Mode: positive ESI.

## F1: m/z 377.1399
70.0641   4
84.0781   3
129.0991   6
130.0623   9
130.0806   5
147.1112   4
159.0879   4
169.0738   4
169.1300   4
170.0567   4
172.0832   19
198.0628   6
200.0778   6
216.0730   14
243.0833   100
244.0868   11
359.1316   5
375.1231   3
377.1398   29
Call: [M+H]+ of C17H20N4O6: Riboflavin, Cc1cc2nc3c(=O)[nH]c(=O)nc-3n(CC(O)C(O)C(O)CO)c2cc1C. Class: Pteridines and derivatives. Elutes at 169 s.
Peaks:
- m/z 70.0641 C4H8N+
- m/z 169.0738 C11H9N2+
- m/z 198.0628 C11H8N3O+ (C6H13NO5 lost)
- m/z 359.1316 C17H19N4O5+ (H2O lost)
- m/z 377.1398 precursor
Chance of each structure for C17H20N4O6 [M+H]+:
- 91% Riboflavin, Cc1cc2nc3c(=O)[nH]c(=O)nc-3n(CC(O)C(O)C(O)CO)c2cc1C
- 9% none of these

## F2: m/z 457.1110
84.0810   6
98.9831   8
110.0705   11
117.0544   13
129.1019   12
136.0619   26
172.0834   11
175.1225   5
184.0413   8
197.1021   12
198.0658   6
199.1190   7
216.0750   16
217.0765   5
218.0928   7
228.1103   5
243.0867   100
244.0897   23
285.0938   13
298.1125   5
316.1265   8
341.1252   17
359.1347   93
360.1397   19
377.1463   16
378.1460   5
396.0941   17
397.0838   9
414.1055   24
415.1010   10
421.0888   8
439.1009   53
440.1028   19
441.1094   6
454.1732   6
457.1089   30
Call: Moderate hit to flavin mononucleotide, Cc1cc2nc3c(=O)[nH]c(=O)nc-3n(CC(O)C(O)C(O)COP(=O)(O)O)c2cc1C; C17H21N4O9P as [M+H]+. The formula is firmer than the structure. Compound class: Nucleosides, nucleotides, and analogues > Flavin nucleotides. Elutes at 148 s.
Peaks:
- m/z 84.0810 C5H10N+
- m/z 117.0544 C5H9O3+
- m/z 172.0834 C3H15N3O3P+
- m/z 316.1265 C16H18N3O4+ (CH4NO5P lost)
- m/z 341.1252 C15H22N2O5P+ (C2N2O4 lost)
- m/z 359.1347 C17H19N4O5+ (H3PO4 lost)
- m/z 377.1463 C17H21N4O6+ (HPO3 lost)
- m/z 396.0941 C16H19N3O7P+ (CH3NO2 lost)
- m/z 414.1055 C16H21N3O8P+ (HNCO lost)
- m/z 421.0888 C17H18N4O7P+ (2 H2O lost)
- m/z 439.1009 C17H20N4O8P+ (H2O lost)
- m/z 457.1089 precursor

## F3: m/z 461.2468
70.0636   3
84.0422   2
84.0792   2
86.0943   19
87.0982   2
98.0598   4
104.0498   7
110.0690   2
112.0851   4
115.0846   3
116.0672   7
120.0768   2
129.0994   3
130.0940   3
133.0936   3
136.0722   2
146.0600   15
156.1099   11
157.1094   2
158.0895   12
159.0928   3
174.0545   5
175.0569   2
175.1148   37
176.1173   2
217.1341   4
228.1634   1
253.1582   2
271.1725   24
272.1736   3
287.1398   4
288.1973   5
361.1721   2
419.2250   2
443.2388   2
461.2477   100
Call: Likely formula C19H36N6O5S ([M+H]+, ion C19H37N6O5S+). Class: Polypeptides. Elutes at 171 s.
Peaks:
- m/z 70.0636 C4H8N+
- m/z 84.0792 C5H10N+
- m/z 86.0943 C5H12N+
- m/z 98.0598 C5H8NO+
- m/z 104.0498 C7H6N+
- m/z 110.0690 C5H8N3+
- m/z 112.0851 C5H10N3+
- m/z 115.0846 C5H11N2O+
- m/z 120.0768 C3H10N3O2+
- m/z 146.0600 C9H8NO+
- m/z 174.0545 C10H8NO2+
- m/z 175.1148 C9H19OS+
- m/z 288.1973 C15H30NO2S+ (C4H7N5O3 lost)
- m/z 361.1721 C16H29N2O5S+ (C3H8N4 lost)
- m/z 419.2250 C18H35N4O5S+ (CH2N2 lost)
- m/z 443.2388 C19H35N6O4S+ (H2O lost)
- m/z 461.2477 precursor

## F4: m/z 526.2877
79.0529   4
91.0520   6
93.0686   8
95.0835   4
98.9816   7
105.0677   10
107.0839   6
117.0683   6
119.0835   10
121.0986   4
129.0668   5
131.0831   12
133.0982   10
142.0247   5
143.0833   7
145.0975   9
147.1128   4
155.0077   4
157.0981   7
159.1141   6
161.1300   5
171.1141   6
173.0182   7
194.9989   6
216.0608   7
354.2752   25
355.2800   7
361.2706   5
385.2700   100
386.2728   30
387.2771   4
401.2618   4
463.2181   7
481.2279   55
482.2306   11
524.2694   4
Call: Lipid: LPE 22:6 (C27H44NO7P, [M+H]+). Elutes at 376 s.
Peaks:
- m/z 79.0529 C6H7+
- m/z 91.0520 C7H7+
- m/z 93.0686 C7H9+
- m/z 95.0835 C7H11+
- m/z 98.9816 H4O4P+
- m/z 105.0677 C8H9+
- m/z 107.0839 C8H11+
- m/z 117.0683 C9H9+
- m/z 119.0835 C9H11+
- m/z 131.0831 C10H11+
- m/z 133.0982 C10H13+
- m/z 142.0247 C2H9NO4P+
- m/z 143.0833 C11H11+
- m/z 155.0077 C3H8O5P+
- m/z 157.0981 C12H13+
- m/z 159.1141 C12H15+
- m/z 161.1300 C12H17+
- m/z 171.1141 C13H15+
- m/z 173.0182 C3H10O6P+
- m/z 216.0608 C5H15NO6P+
- m/z 361.2706 C23H37O3+ (C4H8NO4P lost)
- m/z 385.2700 C25H37O3+ (C2H8NO4P lost)
- m/z 463.2181 C25H36O6P+ (C2H9NO lost)
- m/z 481.2279 C25H38O7P+ (C2H7N lost)

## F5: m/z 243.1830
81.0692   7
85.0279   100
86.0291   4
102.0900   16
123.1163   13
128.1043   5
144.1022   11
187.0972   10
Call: Unknown. Elutes at 107 s.

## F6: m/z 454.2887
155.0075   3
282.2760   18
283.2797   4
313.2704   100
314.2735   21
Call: [M+H]+ of LPE 16:0, C21H44NO7P (rule-based lipid annotation). Elutes at 386 s.
Peaks:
- m/z 282.2760 C18H36NO+ (C3H9O6P lost)
- m/z 313.2704 C19H37O3+ (C2H8NO4P lost)

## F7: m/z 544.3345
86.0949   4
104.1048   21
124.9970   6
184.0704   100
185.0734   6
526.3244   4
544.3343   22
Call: Level 3: LPC 20:4 | C28H50NO7P | [M+H]+. Elutes at 378 s.
Peaks:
- m/z 104.1048 C5H14NO+
- m/z 124.9970 C2H6O4P+
- m/z 184.0704 C5H15NO4P+
- m/z 526.3244 C28H49NO6P+ (H2O lost)
- m/z 544.3343 precursor

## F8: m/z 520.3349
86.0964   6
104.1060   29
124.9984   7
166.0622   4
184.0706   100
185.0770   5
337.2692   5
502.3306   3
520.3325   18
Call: Lipid: LPC 18:2 (C26H50NO7P, [M+H]+). Elutes at 379 s.
Peaks:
- m/z 86.0964 C5H12N+
- m/z 104.1060 C5H14NO+
- m/z 124.9984 C2H6O4P+
- m/z 184.0706 C5H15NO4P+
- m/z 337.2692 C21H37O3+ (C5H14NO4P lost)
- m/z 520.3325 precursor

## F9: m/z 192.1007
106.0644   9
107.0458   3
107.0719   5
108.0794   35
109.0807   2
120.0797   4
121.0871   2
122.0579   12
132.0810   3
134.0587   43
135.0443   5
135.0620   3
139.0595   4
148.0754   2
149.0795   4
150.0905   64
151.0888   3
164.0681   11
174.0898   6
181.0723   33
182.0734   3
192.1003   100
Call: Ion formula C11H14NO2+; adduct and structure open. Class: Pyridines and derivatives. Elutes at 151 s.
Peaks:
- m/z 106.0644 C7H8N+ (C4H6O2 lost)
- m/z 108.0794 C7H10N+ (C4H4O2 lost)
- m/z 120.0797 C8H10N+ (C3H4O2 lost)
- m/z 122.0579 C7H8NO+ (C4H6O lost)
- m/z 132.0810 C9H10N+ (C2H4O2 lost)
- m/z 134.0587 C8H8NO+ (C3H6O lost)
- m/z 135.0443 C8H7O2+ (C3H7N lost)
- m/z 150.0905 C9H12NO+ (C2H2O lost)
- m/z 164.0681 C9H10NO2+ (C2H4 lost)
- m/z 174.0898 C11H12NO+ (H2O lost)
- m/z 192.1003 precursor

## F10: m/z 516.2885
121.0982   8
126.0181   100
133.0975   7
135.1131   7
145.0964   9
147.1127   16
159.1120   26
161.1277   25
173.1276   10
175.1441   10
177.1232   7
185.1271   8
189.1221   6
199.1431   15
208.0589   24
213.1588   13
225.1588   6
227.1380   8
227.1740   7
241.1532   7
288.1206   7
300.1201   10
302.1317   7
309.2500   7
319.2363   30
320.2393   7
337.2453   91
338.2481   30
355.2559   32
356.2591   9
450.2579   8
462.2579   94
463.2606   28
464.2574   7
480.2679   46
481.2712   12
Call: Likely formula C26H45NO7S ([M+H]+, ion C26H46NO7S+). Class: Steroids and steroid derivatives. Elutes at 239 s.
Peaks:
- m/z 126.0181 C5H4NO3+
- m/z 208.0589 C10H10NO4+
- m/z 319.2363 C24H31+ (C2H15NO7S lost)
Chance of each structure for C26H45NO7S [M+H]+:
- 30% taurohyocholic acid, CC(CCC(=O)NCCS(=O)(=O)O)C1CCC2C3C(O)C(O)C4CC(O)CCC4(C)C3CCC12C
- 5% CC(CCC(=O)NCCS(=O)(=O)O)C1CCC2C3(O)CCC4CC(O)CCC4(C)C3CC(O)C12C
- 3% CC(CCC(=O)NCCS(=O)(=O)O)C1CCC2C3CC(O)C4CC(O)CCC4(C)C3CC(O)C12C
- 62% none of these

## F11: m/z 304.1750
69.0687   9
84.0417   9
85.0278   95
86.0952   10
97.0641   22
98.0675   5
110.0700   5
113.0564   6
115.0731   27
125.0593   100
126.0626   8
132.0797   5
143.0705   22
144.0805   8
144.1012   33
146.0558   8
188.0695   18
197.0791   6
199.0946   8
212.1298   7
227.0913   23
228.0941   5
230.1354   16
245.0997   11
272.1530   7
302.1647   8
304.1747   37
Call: Fragments are those of a acylcarnitine. Mass fits CAR 7:1;O2, C14H25NO6, as [M+H]+. Elutes at 57 s.
Peaks:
- m/z 69.0687 C5H9+
- m/z 85.0278 C4H5O2+
- m/z 86.0952 C5H12N+
- m/z 97.0641 C6H9O+
- m/z 115.0731 C6H11O2+ (C8H15NO4 lost)
- m/z 125.0593 C7H9O2+ (C7H17NO4 lost)
- m/z 132.0797 C9H10N+ (C5H16O6 lost)
- m/z 143.0705 C7H11O3+ (C7H15NO3 lost)
- m/z 144.0805 C10H10N+ (C4H16O6 lost)
- m/z 144.1012 C7H14NO2+ (C7H12O4 lost)
- m/z 188.0695 C11H10NO2+ (C3H16O4 lost)
- m/z 199.0946 C10H15O4+ (C4H11NO2 lost)
- m/z 227.0913 C11H15O5+ (C3H11NO lost)
- m/z 230.1354 C11H20NO4+ (C3H6O2 lost)
- m/z 245.0997 C11H17O6+ (C3H9N lost)
- m/z 304.1747 precursor

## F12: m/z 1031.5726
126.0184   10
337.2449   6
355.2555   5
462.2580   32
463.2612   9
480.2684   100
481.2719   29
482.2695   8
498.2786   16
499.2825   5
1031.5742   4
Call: Ion formula C52H91N2O14S2+; adduct and structure open. Class: Steroids and steroid derivatives. Elutes at 241 s.
Peaks:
- m/z 126.0184 C5H4NO3+
- m/z 337.2449 C19H33N2O3+
- m/z 355.2555 C19H35N2O4+
- m/z 462.2580 C29H36NO4+
- m/z 1031.5742 precursor
Chance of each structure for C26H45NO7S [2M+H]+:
- 30% taurohyocholic acid, CC(CCC(=O)NCCS(=O)(=O)O)C1CCC2C3C(O)C(O)C4CC(O)CCC4(C)C3CCC12C
- 70% none of these

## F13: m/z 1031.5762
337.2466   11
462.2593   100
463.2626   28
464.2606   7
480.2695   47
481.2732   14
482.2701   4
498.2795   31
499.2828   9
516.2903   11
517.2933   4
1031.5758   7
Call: Ion formula C52H91N2O14S2+; adduct and structure open. Class: Steroids and steroid derivatives. Elutes at 264 s.

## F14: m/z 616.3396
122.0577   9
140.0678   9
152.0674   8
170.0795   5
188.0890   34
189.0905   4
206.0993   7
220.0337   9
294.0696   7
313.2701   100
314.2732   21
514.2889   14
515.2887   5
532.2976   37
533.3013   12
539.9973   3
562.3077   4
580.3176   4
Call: Likely formula C27H54NO12P ([M+H]+, ion C27H55NO12P+). Class: Glycerophospholipids. Elutes at 378 s.
Peaks:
- m/z 122.0577 C7H8NO+
- m/z 140.0678 C7H10NO2+
- m/z 170.0795 C8H12NO3+
- m/z 188.0890 C8H14NO4+
- m/z 206.0993 C8H16NO5+
- m/z 220.0337 C7H11NO5P+
- m/z 294.0696 C10H17NO7P+
- m/z 313.2701 C19H37O3+
- m/z 514.2889 C26H45NO7P+ (CH10O5 lost)
- m/z 532.2976 C26H47NO8P+ (CH8O4 lost)
- m/z 562.3077 C27H49NO9P+ (3 H2O lost)
- m/z 580.3176 C27H51NO10P+ (2 H2O lost)
Chance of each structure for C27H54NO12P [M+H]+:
- 41% CCCCCCCCCCCCCCCC(=O)OCC(O)COP(=O)(O)OCCNCC1(O)OCC(O)C(O)C1O
- 13% CCCCCCCCCCCCCCCC(=O)OC(CO)COP(=O)(O)OCCNCC1(O)OCC(O)C(O)C1O
- 46% none of these

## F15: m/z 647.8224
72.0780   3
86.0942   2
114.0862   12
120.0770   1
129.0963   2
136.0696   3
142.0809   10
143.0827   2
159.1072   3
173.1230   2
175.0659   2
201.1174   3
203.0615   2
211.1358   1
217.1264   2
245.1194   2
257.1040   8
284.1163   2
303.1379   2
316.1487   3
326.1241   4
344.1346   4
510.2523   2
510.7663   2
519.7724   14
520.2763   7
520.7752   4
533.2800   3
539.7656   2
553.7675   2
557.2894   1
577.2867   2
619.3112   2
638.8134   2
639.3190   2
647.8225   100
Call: No annotation. Elutes at 192 s.

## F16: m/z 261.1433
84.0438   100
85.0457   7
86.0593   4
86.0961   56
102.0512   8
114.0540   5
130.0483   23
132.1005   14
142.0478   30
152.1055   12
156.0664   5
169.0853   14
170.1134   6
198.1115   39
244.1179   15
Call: C11H20N2O5, seen as [M+H]+. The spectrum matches gamma-Glutamylleucine, CC(C)CC(NC(=O)CCC(N)C(=O)O)C(=O)O (MSI level 2). Regioisomers cannot be ruled out by MS2. Class: Carboxylic acids and derivatives. Elutes at 65 s.
Peaks:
- m/z 84.0438 C4H6NO+ (C7H15NO4 lost)
- m/z 86.0961 C5H12N+ (C6H9NO5 lost)
- m/z 114.0540 C5H8NO2+ (C6H13NO3 lost)
- m/z 130.0483 C5H8NO3+ (C6H13NO2 lost)
- m/z 132.1005 C6H14NO2+ (C5H7NO3 lost)
- m/z 142.0478 C6H8NO3+ (C5H13NO2 lost)
- m/z 152.1055 C9H14NO+ (C2H7NO4 lost)
- m/z 198.1115 C10H16NO3+ (CH5NO2 lost)

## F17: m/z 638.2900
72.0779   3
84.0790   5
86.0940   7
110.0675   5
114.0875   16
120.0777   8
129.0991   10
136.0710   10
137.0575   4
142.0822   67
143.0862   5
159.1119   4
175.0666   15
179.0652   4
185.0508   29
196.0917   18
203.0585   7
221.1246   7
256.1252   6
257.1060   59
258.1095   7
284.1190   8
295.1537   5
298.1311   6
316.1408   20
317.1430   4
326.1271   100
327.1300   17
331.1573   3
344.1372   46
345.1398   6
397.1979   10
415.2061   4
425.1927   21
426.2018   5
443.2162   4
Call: Unknown. Elutes at 223 s.

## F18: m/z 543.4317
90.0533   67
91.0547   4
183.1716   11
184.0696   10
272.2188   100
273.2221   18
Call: Ion formula C30H59N2O6+; adduct and structure open. Class: Carboxylic acids and derivatives. Elutes at 383 s.
Peaks:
- m/z 90.0533 C3H8NO2+
- m/z 183.1716 C12H23O+
- m/z 272.2188 C15H30NO3+

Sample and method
Source: Mus musculus
Instrument: impact
Run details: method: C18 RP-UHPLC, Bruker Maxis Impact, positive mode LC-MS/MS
Tags: GNPS, Metabolomics, mus musculus
